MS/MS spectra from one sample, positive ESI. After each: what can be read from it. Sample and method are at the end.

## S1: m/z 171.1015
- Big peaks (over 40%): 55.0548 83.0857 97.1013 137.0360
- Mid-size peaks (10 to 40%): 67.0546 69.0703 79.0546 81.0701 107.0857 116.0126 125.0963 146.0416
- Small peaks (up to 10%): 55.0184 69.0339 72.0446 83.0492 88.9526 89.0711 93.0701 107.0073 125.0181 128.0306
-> The ion is C9H15O3+. Estimated probability 1.00. Retention 3.9 min.
Assigned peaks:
  m/z 55.0184 C3H3O+
  m/z 55.0548 C4H7+
  m/z 67.0546 C5H7+
  m/z 69.0339 C4H5O+
  m/z 69.0703 C5H9+
  m/z 79.0546 C6H7+ (loss of C3H8O3)
  m/z 81.0701 C6H9+ (loss of C3H6O3)
  m/z 83.0492 C5H7O+ (loss of C4H8O2)
  m/z 83.0857 C6H11+ (loss of C3H4O3)
  m/z 93.0701 C7H9+ (loss of C2H6O3)
  m/z 97.1013 C7H13+ (loss of C2H2O3)
  m/z 107.0857 C8H11+ (loss of CH2O2 + H2O)
  m/z 125.0963 C8H13O+ (loss of CH2O2)
Possible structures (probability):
  Azelaic acid, O=C(O)CCCCCCCC(=O)O as [M+H-H2O]+ (0.09)
  4-butyloxane-2,6-dione, CCCCC1CC(=O)OC(=O)C1 as [M+H]+ (0.04)
  something else (0.87)

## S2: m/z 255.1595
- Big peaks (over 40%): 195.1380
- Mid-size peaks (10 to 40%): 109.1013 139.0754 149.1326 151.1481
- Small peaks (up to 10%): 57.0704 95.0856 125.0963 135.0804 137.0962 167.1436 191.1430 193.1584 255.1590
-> C14H23O4+; most likely C14H22O4 as [M+H]+. No structure assigned. Estimated probability 0.91. Retention 4.1 min.
Assigned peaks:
  m/z 57.0704 C4H9+
  m/z 95.0856 C7H11+
  m/z 109.1013 C8H13+
  m/z 125.0963 C8H13O+
  m/z 135.0804 C9H11O+
  m/z 137.0962 C9H13O+
  m/z 139.0754 C8H11O2+
  m/z 149.1326 C11H17+
  m/z 151.1481 C11H19+
  m/z 167.1436 C11H19O+ (loss of C3H4O3)
  m/z 193.1584 C13H21O+ (loss of CH2O3)
  m/z 195.1380 C12H19O2+ (loss of C2H4O2)
  m/z 255.1590 C14H23O4+ precursor

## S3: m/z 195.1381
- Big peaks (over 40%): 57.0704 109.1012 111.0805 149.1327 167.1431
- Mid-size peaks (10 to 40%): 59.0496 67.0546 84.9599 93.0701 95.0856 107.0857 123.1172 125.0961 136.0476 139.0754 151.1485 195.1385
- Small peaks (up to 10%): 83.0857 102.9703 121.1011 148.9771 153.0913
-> The ion is C12H19O2+. Estimated probability 1.00. Retention 4.2 min.
Assigned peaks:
  m/z 57.0704 C4H9+
  m/z 59.0496 C3H7O+
  m/z 67.0546 C5H7+
  m/z 83.0857 C6H11+
  m/z 93.0701 C7H9+
  m/z 95.0856 C7H11+
  m/z 107.0857 C8H11+ (loss of C4H8O2)
  m/z 109.1012 C8H13+ (loss of C4H6O2)
  m/z 111.0805 C7H11O+ (loss of C5H8O)
  m/z 121.1011 C9H13+ (loss of C3H6O2)
  m/z 123.1172 C9H15+ (loss of C3H4O2)
  m/z 125.0961 C8H13O+ (loss of C4H6O)
  m/z 139.0754 C8H11O2+ (loss of C4H8)
  m/z 149.1327 C11H17+ (loss of CH2O2)
  m/z 151.1485 C11H19+ (loss of CO2)
  m/z 153.0913 C9H13O2+ (loss of C3H6)
  m/z 167.1431 C11H19O+ (loss of CO)
  m/z 195.1385 C12H19O2+ precursor

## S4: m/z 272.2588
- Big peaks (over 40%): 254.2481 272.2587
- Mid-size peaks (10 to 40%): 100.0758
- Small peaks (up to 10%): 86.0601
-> C16H34NO2+; most likely C16H33NO2 as [M+H]+. No structure assigned. Estimated probability 0.81. Retention 4.4 min.
Assigned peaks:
  m/z 86.0601 C4H8NO+
  m/z 100.0758 C5H10NO+
  m/z 254.2481 C16H32NO+ (loss of H2O)
  m/z 272.2587 C16H34NO2+ precursor
Possible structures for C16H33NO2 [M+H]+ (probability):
  CCCCCCCCCCCCN1CCOC(O)C1 (in silico) (0.11)
  something else (0.89)

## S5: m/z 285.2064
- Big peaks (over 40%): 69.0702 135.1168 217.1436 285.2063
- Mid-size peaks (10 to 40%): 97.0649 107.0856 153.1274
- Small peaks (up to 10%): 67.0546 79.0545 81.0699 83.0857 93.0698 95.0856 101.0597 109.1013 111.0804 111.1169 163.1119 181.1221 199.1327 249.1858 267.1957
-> C16H29O4+; most likely C16H28O4 as [M+H]+. No structure assigned. Estimated probability 0.75. Retention 4.4 min.
Assigned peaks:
  m/z 67.0546 C5H7+
  m/z 69.0702 C5H9+
  m/z 79.0545 C6H7+
  m/z 81.0699 C6H9+
  m/z 83.0857 C6H11+
  m/z 93.0698 C7H9+
  m/z 95.0856 C7H11+
  m/z 97.0649 C6H9O+
  m/z 107.0856 C8H11+
  m/z 109.1013 C8H13+
  m/z 111.0804 C7H11O+
  m/z 111.1169 C8H15+
  m/z 135.1168 C10H15+
  m/z 153.1274 C10H17O+
  m/z 181.1221 C11H17O2+
  m/z 217.1436 C11H21O4+ (loss of C5H8)
  m/z 249.1858 C16H25O2+ (loss of 2 H2O)
  m/z 267.1957 C16H27O3+ (loss of H2O)
  m/z 285.2063 C16H29O4+ precursor
Possible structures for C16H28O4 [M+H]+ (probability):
  3,3-dimethyl-1,5-dioxacyclohexadecane-6,16-dione, CC1(C)COC(=O)CCCCCCCCCC(=O)OC1 (0.24)
  1,7-dioxacyclooctadecane-8,18-dione, O=C1CCCCCCCCCC(=O)OCCCCCO1 (0.22)
  something else (0.54)

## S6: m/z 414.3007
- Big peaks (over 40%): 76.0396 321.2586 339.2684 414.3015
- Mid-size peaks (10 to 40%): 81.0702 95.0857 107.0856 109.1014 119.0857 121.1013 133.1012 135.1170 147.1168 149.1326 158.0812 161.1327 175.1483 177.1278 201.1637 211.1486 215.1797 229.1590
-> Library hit: Glycoursodeoxycholic acid; C26H43NO5; [M+H-2H2O]+; C12(C)CCC(O)CC1CC(O)C1C2CCC2(C)C(C(C)CCC(=O)NCC(=O)O)CCC12. Alternative with the same formula: glycodeoxycholic acid (CC(CCC(=O)NCC(=O)O)C1CCC2C3CCC4CC(O)CCC4(C)C3CC(O)C12C). Retention 4.4 min.
Assigned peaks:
  m/z 76.0396 C2H6NO2+
  m/z 81.0702 C6H9+
  m/z 95.0857 C7H11+
  m/z 107.0856 C8H11+
  m/z 109.1014 C8H13+
  m/z 119.0857 C9H11+
  m/z 121.1013 C9H13+
  m/z 133.1012 C10H13+
  m/z 135.1170 C10H15+
  m/z 147.1168 C11H15+
  m/z 149.1326 C11H17+
  m/z 158.0812 C7H12NO3+
  m/z 161.1327 C12H17+
  m/z 175.1483 C13H19+
  m/z 177.1278 C12H17O+
  m/z 201.1637 C15H21+
  m/z 211.1486 C16H19+
  m/z 215.1797 C16H23+
  m/z 229.1590 C16H21O+
  m/z 321.2586 C24H33+ (loss of C2H7NO3)
  m/z 339.2684 C24H35O+ (loss of C2H5NO2)
  m/z 414.3015 C26H40NO3+ precursor

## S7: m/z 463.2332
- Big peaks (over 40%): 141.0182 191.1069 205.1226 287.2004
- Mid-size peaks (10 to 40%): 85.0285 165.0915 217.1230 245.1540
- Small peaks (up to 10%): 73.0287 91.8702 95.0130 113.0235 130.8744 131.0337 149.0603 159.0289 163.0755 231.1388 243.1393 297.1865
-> The ion is C25H35O8+. Estimated probability 0.98. Retention 4.4 min.
Assigned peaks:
  m/z 73.0287 C3H5O2+
  m/z 85.0285 C4H5O2+
  m/z 95.0130 C5H3O2+
  m/z 113.0235 C5H5O3+
  m/z 131.0337 C5H7O4+
  m/z 141.0182 C6H5O4+
  m/z 149.0603 C9H9O2+
  m/z 159.0289 C6H7O5+
  m/z 163.0755 C10H11O2+
  m/z 165.0915 C10H13O2+
  m/z 191.1069 C12H15O2+
  m/z 205.1226 C13H17O2+
  m/z 217.1230 C14H17O2+
  m/z 231.1388 C15H19O2+
  m/z 243.1393 C16H19O2+
  m/z 245.1540 C16H21O2+
  m/z 287.2004 C19H27O2+

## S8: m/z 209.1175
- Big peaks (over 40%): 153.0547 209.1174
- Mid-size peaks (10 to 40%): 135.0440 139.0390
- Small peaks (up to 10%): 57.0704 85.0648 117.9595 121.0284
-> The ion is C12H17O3+. Estimated probability 1.00. Retention 4.5 min.
Assigned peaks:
  m/z 57.0704 C4H9+
  m/z 121.0284 C7H5O2+ (loss of C5H12O)
  m/z 135.0440 C8H7O2+ (loss of C4H10O)
  m/z 139.0390 C7H7O3+ (loss of C5H10)
  m/z 153.0547 C8H9O3+ (loss of C4H8)
  m/z 209.1174 C12H17O3+ precursor

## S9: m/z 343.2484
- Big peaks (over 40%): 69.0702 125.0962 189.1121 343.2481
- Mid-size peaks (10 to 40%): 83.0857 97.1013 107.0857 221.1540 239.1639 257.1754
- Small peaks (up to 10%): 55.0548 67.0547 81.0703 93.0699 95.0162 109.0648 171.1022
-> The ion is C19H35O5+. Estimated probability 0.97. Retention 4.6 min.
Assigned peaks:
  m/z 55.0548 C4H7+
  m/z 67.0547 C5H7+
  m/z 69.0702 C5H9+
  m/z 81.0703 C6H9+
  m/z 83.0857 C6H11+
  m/z 93.0699 C7H9+
  m/z 97.1013 C7H13+
  m/z 107.0857 C8H11+
  m/z 109.0648 C7H9O+
  m/z 125.0962 C8H13O+
  m/z 171.1022 C9H15O3+
  m/z 189.1121 C9H17O4+
  m/z 239.1639 C14H23O3+
  m/z 257.1754 C14H25O4+ (loss of C5H10O)
  m/z 343.2481 C19H35O5+ precursor

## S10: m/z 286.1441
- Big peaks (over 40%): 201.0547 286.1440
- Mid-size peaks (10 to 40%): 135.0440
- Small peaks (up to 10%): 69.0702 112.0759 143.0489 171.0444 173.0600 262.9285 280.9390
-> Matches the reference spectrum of Piperine. Formula C17H19NO3, ion [M+H]+, structure C(C=Cc1ccc2c(c1)OCO2)=CC(=O)N1CCCCC1. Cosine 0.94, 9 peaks. Retention 4.6 min.
Assigned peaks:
  m/z 112.0759 C6H10NO+
  m/z 135.0440 C8H7O2+
  m/z 143.0489 C10H7O+
  m/z 171.0444 C11H7O2+
  m/z 173.0600 C11H9O2+
  m/z 201.0547 C12H9O3+ (loss of C5H11N)
  m/z 286.1440 C17H20NO3+ precursor

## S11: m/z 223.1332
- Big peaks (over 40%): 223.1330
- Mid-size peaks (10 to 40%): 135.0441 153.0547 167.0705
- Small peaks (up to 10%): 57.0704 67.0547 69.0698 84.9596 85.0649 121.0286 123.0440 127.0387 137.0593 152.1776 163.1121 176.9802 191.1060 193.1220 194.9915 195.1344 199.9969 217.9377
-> The ion is C13H19O3+. Estimated probability 0.99. Retention 5.1 min.
Assigned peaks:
  m/z 57.0704 C4H9+
  m/z 67.0547 C5H7+
  m/z 69.0698 C5H9+
  m/z 85.0649 C5H9O+
  m/z 121.0286 C7H5O2+
  m/z 123.0440 C7H7O2+
  m/z 127.0387 C6H7O3+ (loss of C7H12)
  m/z 135.0441 C8H7O2+ (loss of C5H12O)
  m/z 137.0593 C8H9O2+ (loss of C5H10O)
  m/z 153.0547 C8H9O3+ (loss of C5H10)
  m/z 163.1121 C11H15O+ (loss of C2H4O2)
  m/z 167.0705 C9H11O3+ (loss of C4H8)
  m/z 191.1060 C12H15O2+ (loss of CH4O)
  m/z 193.1220 C12H17O2+ (loss of CH2O)
  m/z 223.1330 C13H19O3+ precursor

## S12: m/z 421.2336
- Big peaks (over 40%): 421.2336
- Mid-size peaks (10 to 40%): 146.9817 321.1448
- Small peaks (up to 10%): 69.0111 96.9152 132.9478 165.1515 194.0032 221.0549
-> C18H39NaO7P+; most likely C18H39O7P as [M+Na]+. No structure assigned. Class: Organic phosphoric acids and derivatives. Estimated probability 0.97. Retention 5.5 min.
Assigned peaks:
  m/z 146.9817 C2H5NaO4P+
  m/z 221.0549 C6H15NaO5P+
  m/z 321.1448 C12H27NaO6P+
  m/z 421.2336 C18H39NaO7P+ precursor
Possible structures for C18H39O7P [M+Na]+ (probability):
  Tri(butoxyethyl)phosphate, CCCCOCCOP(=O)(OCCOCCCC)OCCOCCCC (0.17)
  something else (0.83)

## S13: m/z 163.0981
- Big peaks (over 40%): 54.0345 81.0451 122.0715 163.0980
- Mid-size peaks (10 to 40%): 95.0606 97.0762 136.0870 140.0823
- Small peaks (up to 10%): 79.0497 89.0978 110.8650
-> The ion is C8H11N4+. Estimated probability 1.00. Retention 7.6 min.
Assigned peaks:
  m/z 54.0345 C3H4N+
  m/z 81.0451 C4H5N2+ (loss of C4H6N2)
  m/z 95.0606 C5H7N2+ (loss of C3H4N2)
  m/z 97.0762 C5H9N2+ (loss of C3H2N2)
  m/z 122.0715 C6H8N3+ (loss of C2H3N)
  m/z 136.0870 C7H10N3+ (loss of HCN)
  m/z 163.0980 C8H11N4+ precursor

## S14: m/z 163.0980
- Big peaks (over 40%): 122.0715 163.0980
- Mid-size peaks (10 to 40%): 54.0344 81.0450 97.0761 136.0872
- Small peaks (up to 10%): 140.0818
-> The ion is C8H11N4+. Estimated probability 1.00. Retention 8.5 min.
Assigned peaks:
  m/z 54.0344 C3H4N+
  m/z 81.0450 C4H5N2+ (loss of C4H6N2)
  m/z 97.0761 C5H9N2+ (loss of C3H2N2)
  m/z 122.0715 C6H8N3+ (loss of C2H3N)
  m/z 136.0872 C7H10N3+ (loss of HCN)
  m/z 163.0980 C8H11N4+ precursor

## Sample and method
Organism: Homo sapiens
MS platform: Q Exactive
Study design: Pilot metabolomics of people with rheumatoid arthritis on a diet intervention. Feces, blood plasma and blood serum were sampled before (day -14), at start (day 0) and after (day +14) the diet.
Time: 14 days before diet
Material: blood serum
Clinical group: rheumatoid arthritis
Treatment: Rox diet
Project: Pilot Data - Human Rheumatoid arthritis
